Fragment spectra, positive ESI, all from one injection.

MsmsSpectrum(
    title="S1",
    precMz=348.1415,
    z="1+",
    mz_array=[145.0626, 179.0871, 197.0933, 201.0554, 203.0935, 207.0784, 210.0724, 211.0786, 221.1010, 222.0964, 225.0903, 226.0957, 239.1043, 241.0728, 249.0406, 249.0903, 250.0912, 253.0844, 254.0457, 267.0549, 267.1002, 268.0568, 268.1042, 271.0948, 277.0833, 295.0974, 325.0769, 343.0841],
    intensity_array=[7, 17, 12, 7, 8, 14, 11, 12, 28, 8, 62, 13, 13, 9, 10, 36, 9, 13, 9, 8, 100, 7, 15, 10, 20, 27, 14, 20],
    ann=["", "C14H11+", "", "C12H9O3+", "", "", "", "", "C9H17O6+", "C8H16NO6+", "C15H13O2+", "", "", "C11H13O6+", "C12H9O6+", "C17H13O2+", "", "C16H13O3+", "", "", "C17H15O3+", "", "", "C16H15O4+", "", "C18H15O4+", "", ""]
)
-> Ion C18H22NO6+, likely [M+NH4]+ of C18H18O6; structure open. Estimated probability 0.96. tR 244 s.

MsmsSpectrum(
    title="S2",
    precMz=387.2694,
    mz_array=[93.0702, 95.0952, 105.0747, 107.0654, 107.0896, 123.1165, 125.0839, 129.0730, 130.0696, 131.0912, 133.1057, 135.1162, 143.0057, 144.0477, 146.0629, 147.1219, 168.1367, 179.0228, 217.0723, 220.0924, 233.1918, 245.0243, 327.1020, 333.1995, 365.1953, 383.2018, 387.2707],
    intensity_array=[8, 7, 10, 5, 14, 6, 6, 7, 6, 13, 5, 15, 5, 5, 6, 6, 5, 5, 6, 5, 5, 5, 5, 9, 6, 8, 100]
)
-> Unassigned. tR 377 s.

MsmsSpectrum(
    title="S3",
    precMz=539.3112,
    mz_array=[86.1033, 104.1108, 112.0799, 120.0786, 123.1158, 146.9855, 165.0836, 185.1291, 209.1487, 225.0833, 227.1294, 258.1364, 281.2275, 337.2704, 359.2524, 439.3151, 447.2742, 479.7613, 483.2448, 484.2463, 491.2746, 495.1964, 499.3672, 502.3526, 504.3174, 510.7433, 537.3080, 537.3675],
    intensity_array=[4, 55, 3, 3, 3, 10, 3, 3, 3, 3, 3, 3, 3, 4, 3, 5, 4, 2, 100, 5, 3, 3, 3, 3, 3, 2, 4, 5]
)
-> Unassigned. tR 385 s.

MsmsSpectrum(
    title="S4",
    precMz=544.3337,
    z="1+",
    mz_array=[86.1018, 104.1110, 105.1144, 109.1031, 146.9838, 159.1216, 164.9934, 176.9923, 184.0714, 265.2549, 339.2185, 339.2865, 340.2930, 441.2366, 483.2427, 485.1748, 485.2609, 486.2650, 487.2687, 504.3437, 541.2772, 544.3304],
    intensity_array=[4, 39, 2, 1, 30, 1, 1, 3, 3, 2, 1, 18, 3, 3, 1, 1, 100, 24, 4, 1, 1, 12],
    ann=["", "", "", "", "C4H4O4P+", "", "", "", "", "", "", "C19H40NaO3+", "", "", "", "", "C23H43NaO7P+", "", "", "", "", ""]
)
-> Ion C26H52NNaO7P+, likely [M+Na]+ of C26H52NO7P; structure open. Class: Glycerophospholipids. Estimated probability 0.99. tR 404 s.

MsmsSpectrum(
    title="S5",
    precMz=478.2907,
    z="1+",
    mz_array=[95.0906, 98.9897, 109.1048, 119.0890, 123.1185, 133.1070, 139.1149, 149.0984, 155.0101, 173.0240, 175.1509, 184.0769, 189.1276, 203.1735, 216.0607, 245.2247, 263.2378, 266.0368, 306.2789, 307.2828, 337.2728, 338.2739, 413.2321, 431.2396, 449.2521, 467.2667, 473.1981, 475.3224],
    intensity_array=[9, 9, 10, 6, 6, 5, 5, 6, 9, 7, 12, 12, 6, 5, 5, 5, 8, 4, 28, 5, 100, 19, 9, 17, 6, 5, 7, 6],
    ann=["", "", "", "", "", "", "", "", "C3H8O5P+", "", "", "C12H10NO+", "C13H17O+", "", "", "", "C18H31O+", "", "C20H36NO+", "", "C21H37O3+", "", "", "", "", "", "", ""]
)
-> Ion formula C23H45NO7P+; adduct and structure open. Class: Glycerophospholipids. Estimated probability 0.99. tR 379 s.

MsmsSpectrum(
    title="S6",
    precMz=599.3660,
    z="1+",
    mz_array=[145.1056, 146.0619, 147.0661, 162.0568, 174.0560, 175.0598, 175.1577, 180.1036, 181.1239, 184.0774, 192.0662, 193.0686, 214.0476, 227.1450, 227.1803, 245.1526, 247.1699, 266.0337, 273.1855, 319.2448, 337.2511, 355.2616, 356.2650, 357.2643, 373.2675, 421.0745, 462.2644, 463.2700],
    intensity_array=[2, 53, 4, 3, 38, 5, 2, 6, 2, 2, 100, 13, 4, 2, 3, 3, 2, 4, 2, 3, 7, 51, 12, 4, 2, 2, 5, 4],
    ann=["", "", "", "", "C10H8NO2+", "", "", "C10H14NO2+", "", "", "C10H10NO3+", "", "", "", "", "", "", "", "", "", "", "", "", "", "", "", "", "C26H39O7+"]
)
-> Ion C34H51N2O7+, likely [M+NH4]+ of C34H47NO7; structure open. Class: Steroids and steroid derivatives. Estimated probability 0.95. tR 379 s.
Chance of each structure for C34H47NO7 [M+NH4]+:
- CC(CCC(=O)O)C1CCC2C3C(O)CC4CC(OC(=O)CC5C(=O)Nc6ccccc65)CCC4(C)C3CC(O)C12C (in silico): 0.15
- something else: 0.85

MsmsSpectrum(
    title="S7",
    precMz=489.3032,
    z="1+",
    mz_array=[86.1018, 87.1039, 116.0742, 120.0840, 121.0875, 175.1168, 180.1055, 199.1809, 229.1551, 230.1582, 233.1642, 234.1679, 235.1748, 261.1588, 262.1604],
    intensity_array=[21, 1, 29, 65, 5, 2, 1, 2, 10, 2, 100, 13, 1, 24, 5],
    ann=["", "", "", "", "", "", "", "", "C11H21N2O3+", "", "C14H21N2O+", "", "", "C15H21N2O2+", ""]
)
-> Ion formula C26H41N4O5+; adduct and structure open. Class: Polypeptides. Estimated probability 1.00. tR 245 s.

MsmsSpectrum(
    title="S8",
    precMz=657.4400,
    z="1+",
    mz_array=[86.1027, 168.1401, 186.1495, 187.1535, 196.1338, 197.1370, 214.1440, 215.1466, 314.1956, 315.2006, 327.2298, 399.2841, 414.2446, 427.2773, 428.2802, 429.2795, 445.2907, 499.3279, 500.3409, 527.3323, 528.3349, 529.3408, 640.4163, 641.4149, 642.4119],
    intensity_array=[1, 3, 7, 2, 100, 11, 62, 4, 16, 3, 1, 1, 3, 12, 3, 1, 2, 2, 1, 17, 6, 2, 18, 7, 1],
    ann=["", "", "C10H20NO2+", "", "C11H18NO2+", "", "C11H20NO3+", "", "C16H28NO5+", "", "", "", "", "C17H39N4O8+", "", "", "", "", "", "C27H47N2O8+", "", "", "C33H58N3O9+", "", ""]
)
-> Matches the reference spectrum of Enniatin B. Formula C33H57N3O9, ion [M+NH4]+, structure CC(C)C1OC(=O)C(C(C)C)N(C)C(=O)C(C(C)C)OC(=O)C(C(C)C)N(C)C(=O)C(C(C)C)OC(=O)C(C(C)C)N(C)C1=O. (Organic acids and derivatives / Peptidomimetics). tR 467 s.

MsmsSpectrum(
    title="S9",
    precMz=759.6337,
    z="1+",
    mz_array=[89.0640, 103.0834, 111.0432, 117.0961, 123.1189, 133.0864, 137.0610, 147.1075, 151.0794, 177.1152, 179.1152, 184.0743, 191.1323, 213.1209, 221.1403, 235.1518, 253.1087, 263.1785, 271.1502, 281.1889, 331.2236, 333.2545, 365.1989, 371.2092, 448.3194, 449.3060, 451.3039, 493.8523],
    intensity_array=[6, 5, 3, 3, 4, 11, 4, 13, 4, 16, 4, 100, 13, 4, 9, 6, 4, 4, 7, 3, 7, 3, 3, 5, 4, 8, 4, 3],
    ann=["", "", "", "", "", "", "", "", "", "", "", "C5H15NO4P+", "", "", "", "", "", "", "", "", "", "", "", "C18H32N2O4P+", "C23H47NO5P+", "C23H46O6P+", "", ""]
)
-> SM 38:1;O2, C43H87N2O6P, [M+H]+; sphingomyelin by its class-specific fragments. tR 491 s.

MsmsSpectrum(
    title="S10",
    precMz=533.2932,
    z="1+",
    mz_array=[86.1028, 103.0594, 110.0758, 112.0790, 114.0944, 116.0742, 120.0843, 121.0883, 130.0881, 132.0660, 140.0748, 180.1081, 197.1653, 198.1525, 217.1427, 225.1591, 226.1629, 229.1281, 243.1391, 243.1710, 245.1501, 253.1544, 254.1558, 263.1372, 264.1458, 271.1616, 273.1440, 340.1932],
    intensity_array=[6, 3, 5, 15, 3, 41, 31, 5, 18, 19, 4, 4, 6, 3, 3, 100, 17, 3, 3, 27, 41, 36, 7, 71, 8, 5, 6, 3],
    ann=["", "", "", "", "", "", "", "", "", "C5H10NO3+", "", "", "C11H21N2O+", "", "", "C12H21N2O2+", "", "", "", "C12H23N2O3+", "C11H21N2O4+", "C13H21N2O3+", "", "", "C11H22NO6+", "C8H23N4O6+", "C12H21N2O5+", ""]
)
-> Ion C27H41N4O7+, likely [M+H]+ of C27H40N4O7; structure open. Estimated probability 0.90. tR 220 s.

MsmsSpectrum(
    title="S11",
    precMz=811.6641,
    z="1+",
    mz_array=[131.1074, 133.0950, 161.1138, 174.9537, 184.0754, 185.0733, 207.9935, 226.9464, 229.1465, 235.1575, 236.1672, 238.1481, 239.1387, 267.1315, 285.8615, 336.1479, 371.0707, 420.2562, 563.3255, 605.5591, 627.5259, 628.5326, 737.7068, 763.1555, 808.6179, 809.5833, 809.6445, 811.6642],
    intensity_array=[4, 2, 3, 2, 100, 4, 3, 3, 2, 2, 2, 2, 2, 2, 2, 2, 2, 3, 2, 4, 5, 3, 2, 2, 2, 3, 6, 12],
    ann=["", "", "", "", "C12H10NO+", "", "", "", "", "", "", "", "", "", "", "", "", "", "", "", "C36H72N2O4P+", "", "", "", "", "", "", "C47H92N2O6P+ (precursor)"]
)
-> Fragments are those of a sphingomyelin. Mass fits SM 42:3;O2, C47H91N2O6P, as [M+H]+. tR 793 s.

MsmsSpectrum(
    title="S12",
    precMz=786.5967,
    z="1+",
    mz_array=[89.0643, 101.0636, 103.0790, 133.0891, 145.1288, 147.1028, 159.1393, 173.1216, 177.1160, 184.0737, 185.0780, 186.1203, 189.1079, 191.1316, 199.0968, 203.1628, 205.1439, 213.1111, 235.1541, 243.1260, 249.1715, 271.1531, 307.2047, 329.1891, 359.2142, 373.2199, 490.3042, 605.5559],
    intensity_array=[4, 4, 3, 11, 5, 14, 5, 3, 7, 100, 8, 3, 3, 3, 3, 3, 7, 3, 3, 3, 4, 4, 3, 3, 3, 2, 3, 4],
    ann=["", "", "", "C9H11N+•", "", "C7H15O3+", "C9H19O2+", "", "", "C5H15NO4P+", "", "", "", "", "", "", "C10H21O4+", "", "", "", "", "C14H23O5+", "", "", "", "", "", ""]
)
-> Lipid: PC 36:2 (C44H84NO8P, [M+H]+). tR 529 s.

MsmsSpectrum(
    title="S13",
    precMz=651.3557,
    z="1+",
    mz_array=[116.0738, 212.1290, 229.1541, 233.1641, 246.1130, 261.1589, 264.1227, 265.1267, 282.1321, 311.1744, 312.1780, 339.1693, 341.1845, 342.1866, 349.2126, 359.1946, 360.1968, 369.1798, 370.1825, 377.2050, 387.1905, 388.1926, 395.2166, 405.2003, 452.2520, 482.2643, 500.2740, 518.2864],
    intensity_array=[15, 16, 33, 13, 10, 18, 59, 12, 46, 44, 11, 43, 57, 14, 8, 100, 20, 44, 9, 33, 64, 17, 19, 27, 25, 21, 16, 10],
    ann=["", "C11H18NO3+", "C11H21N2O3+", "C14H21N2O+", "C14H16NO3+", "C15H21N2O2+", "C14H18NO4+", "", "", "C19H23N2O2+", "", "", "", "", "C19H29N2O4+", "", "", "", "", "", "", "", "", "", "", "", "C27H38N3O6+", "C27H40N3O7+"]
)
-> Ion C32H51N4O10+, likely [M+H]+ of C32H50N4O10; structure open. Class: Carboxylic acids and derivatives. Estimated probability 0.94. tR 238 s.
Chance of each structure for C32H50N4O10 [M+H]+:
- CC(C)CC(NC(=O)C(Cc1ccccc1)NCC(=O)C(O)C(O)C(O)CO)C(=O)NC(CC(C)C)C(=O)N1CCCC1C(=O)O (in silico): 0.18
- something else: 0.82

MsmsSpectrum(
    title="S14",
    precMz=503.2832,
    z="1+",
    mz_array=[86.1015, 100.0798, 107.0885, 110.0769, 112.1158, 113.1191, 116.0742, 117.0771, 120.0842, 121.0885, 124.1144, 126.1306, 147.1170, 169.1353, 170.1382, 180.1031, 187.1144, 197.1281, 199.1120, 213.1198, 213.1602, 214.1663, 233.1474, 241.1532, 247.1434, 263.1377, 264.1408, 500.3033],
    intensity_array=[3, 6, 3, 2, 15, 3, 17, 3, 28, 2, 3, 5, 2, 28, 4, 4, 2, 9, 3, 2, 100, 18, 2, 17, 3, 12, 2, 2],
    ann=["", "", "", "", "", "", "", "", "", "", "", "", "", "", "", "C10H14NO2+", "", "C10H17N2O2+", "", "", "C11H21N2O2+", "", "", "C12H21N2O3+", "", "C14H19N2O3+", "", ""]
)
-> Ion formula C26H39N4O6+; adduct and structure open. Estimated probability 0.96. tR 250 s.

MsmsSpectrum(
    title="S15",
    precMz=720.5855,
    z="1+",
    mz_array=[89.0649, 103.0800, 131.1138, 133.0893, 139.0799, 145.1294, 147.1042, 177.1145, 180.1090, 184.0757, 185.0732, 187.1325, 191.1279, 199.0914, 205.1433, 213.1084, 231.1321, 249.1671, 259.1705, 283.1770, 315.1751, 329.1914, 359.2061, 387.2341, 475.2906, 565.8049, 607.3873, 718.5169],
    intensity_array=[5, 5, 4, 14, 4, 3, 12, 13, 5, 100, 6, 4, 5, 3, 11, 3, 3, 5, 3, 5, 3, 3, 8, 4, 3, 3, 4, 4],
    ann=["", "", "", "C9H11N+•", "", "", "C10H13N+•", "", "", "C12H10NO+", "", "", "C9H19O4+", "", "C10H21O4+", "", "", "", "", "", "", "", "", "", "", "", "", ""]
)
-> Ion C40H83NO7P+, likely [M+H]+ of C40H82NO7P; structure open. Class: Glycerophospholipids. Estimated probability 0.98. tR 530 s.

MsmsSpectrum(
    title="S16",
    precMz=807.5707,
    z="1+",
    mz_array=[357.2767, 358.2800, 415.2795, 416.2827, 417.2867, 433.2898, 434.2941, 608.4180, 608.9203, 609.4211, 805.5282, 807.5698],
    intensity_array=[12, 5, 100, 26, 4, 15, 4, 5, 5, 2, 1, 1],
    ann=["", "", "C24H40NaO4+", "", "", "", "", "", "", "", "", "C48H80NaO8+ (precursor)"]
)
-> Ion formula C48H80NaO8+; adduct and structure open. Class: Steroids and steroid derivatives. Estimated probability 1.00. tR 371 s.

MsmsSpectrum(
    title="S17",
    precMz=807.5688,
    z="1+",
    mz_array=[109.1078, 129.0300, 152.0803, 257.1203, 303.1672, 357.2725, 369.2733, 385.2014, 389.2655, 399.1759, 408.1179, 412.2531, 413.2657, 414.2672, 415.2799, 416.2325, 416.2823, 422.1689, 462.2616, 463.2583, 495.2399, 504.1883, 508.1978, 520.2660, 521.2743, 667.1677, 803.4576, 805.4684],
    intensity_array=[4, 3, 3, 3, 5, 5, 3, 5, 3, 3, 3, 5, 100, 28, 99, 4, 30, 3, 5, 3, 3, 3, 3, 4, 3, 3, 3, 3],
    ann=["", "", "", "", "", "", "", "", "", "", "", "", "C24H38NaO4+", "", "C24H40NaO4+", "", "", "", "", "", "", "", "", "", "", "", "", ""]
)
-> Ion formula C48H80NaO8+; adduct and structure open. Class: Steroids and steroid derivatives. Estimated probability 1.00. tR 341 s.

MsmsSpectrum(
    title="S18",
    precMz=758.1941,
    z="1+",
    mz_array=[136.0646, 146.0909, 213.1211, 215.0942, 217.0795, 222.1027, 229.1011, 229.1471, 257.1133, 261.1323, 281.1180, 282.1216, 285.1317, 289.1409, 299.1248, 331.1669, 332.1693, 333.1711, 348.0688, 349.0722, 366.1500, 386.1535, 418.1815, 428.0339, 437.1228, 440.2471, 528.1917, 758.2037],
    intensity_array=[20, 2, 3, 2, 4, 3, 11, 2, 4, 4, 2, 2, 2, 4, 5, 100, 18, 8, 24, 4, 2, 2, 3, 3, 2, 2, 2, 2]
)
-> Ion C25H42N7O14P2S+, likely [M+H]+ of C25H41N7O14P2S; structure open. Class: Fatty Acyls. Estimated probability 0.90. tR 198 s.
Chance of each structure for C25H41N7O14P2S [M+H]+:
- CC(C)C(=O)SCCNC(=O)CCNC(=O)C(O)C(C)(C)COP(=O)(O)OP(=O)(O)OCC1OC(n2cnc3c(N)ncnc32)C(O)C1O (in silico): 0.10
- CCCC(=O)SCCNC(=O)CCNC(=O)C(O)C(C)(C)COP(=O)(O)OP(=O)(O)OCC1OC(n2cnc3c(N)ncnc32)C(O)C1O (in silico): 0.09
- something else: 0.81

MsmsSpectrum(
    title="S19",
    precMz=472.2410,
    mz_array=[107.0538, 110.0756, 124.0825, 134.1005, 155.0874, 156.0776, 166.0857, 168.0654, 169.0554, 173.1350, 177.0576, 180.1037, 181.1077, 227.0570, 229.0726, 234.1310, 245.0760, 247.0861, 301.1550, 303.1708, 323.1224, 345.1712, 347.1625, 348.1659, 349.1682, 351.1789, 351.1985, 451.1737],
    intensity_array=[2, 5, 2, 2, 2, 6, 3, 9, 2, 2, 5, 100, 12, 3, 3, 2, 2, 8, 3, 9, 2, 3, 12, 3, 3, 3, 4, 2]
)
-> Not annotated. tR 259 s.

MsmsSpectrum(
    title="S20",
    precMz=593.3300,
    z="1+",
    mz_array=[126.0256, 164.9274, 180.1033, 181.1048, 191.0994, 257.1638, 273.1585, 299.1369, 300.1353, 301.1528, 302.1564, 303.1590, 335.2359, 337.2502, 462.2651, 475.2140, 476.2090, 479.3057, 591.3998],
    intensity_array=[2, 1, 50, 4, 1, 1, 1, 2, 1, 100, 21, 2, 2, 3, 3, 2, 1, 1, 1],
    ann=["", "", "C10H14NO2+", "", "", "", "", "", "", "", "", "", "", "", "", "", "", "", ""]
)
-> Ion formula C33H45N4O6+; adduct and structure open. Class: Tetrapyrroles and derivatives. Estimated probability 1.00. tR 428 s.

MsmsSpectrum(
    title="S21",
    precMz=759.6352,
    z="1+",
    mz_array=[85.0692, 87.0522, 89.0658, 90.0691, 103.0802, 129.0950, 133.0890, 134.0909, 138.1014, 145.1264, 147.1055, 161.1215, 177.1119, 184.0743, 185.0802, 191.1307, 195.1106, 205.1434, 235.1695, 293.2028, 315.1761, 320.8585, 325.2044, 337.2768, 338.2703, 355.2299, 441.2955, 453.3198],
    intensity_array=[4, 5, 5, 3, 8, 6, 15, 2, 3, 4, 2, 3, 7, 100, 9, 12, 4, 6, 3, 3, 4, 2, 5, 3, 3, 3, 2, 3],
    ann=["", "", "", "", "", "", "", "", "", "", "", "", "", "C5H15NO4P+", "", "", "", "", "", "", "", "", "", "", "", "", "", ""]
)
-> sphingomyelin; SM 38:1;O2; C43H87N2O6P; [M+H]+. tR 512 s.

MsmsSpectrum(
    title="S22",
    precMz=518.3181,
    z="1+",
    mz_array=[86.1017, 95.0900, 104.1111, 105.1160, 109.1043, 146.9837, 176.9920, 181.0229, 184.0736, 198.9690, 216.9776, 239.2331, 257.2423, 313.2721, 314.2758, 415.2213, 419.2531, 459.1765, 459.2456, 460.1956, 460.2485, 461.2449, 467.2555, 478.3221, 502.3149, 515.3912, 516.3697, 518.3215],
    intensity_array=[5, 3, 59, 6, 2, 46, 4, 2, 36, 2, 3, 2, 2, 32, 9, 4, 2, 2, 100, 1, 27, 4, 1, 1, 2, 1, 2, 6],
    ann=["", "", "", "", "", "C4H4O4P+", "", "", "", "", "", "", "", "C19H37O3+", "", "C19H37NaO6P+", "", "", "C21H41NaO7P+", "", "", "", "", "", "", "", "", "C24H50NNaO7P+ (precursor)"]
)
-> Lipid LPC 16:0 (C24H50NO7P, [M+Na]+); chains and positions are not fixed. Estimated probability 0.94. tR 396 s.

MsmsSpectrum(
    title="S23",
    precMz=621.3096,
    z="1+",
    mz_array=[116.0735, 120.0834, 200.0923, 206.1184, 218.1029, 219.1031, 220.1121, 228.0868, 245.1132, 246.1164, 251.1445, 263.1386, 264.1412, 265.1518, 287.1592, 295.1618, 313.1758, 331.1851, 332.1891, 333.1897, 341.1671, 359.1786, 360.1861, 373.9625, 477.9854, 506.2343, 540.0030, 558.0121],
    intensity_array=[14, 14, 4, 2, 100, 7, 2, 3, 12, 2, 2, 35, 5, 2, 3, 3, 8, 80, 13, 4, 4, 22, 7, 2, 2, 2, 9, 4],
    ann=["", "", "", "", "C9H16NO5+", "C13H15O3+", "", "", "C10H17N2O5+", "", "", "C14H19N2O3+", "", "", "", "", "C15H25N2O5+", "", "", "", "", "C11H27N4O9+", "C13H30NO10+", "", "", "", "", ""]
)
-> Ion C30H45N4O10+, likely [M+H]+ of C30H44N4O10; structure open. Estimated probability 0.92. tR 235 s.

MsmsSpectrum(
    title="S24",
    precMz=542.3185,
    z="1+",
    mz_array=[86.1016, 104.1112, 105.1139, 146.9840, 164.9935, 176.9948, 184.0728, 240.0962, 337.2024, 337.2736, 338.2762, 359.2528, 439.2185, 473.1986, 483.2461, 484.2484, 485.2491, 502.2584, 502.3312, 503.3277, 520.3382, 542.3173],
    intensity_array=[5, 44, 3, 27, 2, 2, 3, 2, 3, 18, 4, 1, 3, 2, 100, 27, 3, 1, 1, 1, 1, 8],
    ann=["", "", "", "C4H4O4P+", "", "", "", "", "", "", "", "", "", "", "C23H41NaO7P+", "", "", "", "", "", "", "C26H50NNaO7P+ (precursor)"]
)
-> Ion C26H50NNaO7P+, likely [M+Na]+ of C26H50NO7P; structure open. Class: Glycerophospholipids. Estimated probability 0.99. tR 382 s.

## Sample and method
Organism or sample type: Mus musculus
Acquired on: maXis 4G
Preparation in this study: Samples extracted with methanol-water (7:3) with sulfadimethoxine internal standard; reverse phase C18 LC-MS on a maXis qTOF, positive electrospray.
Sample metadata: material: feces; extract: methanol-water (7:3); time: time point 1; treatment: glycocholic acid gavage
Study: Bile acids gavage experiment
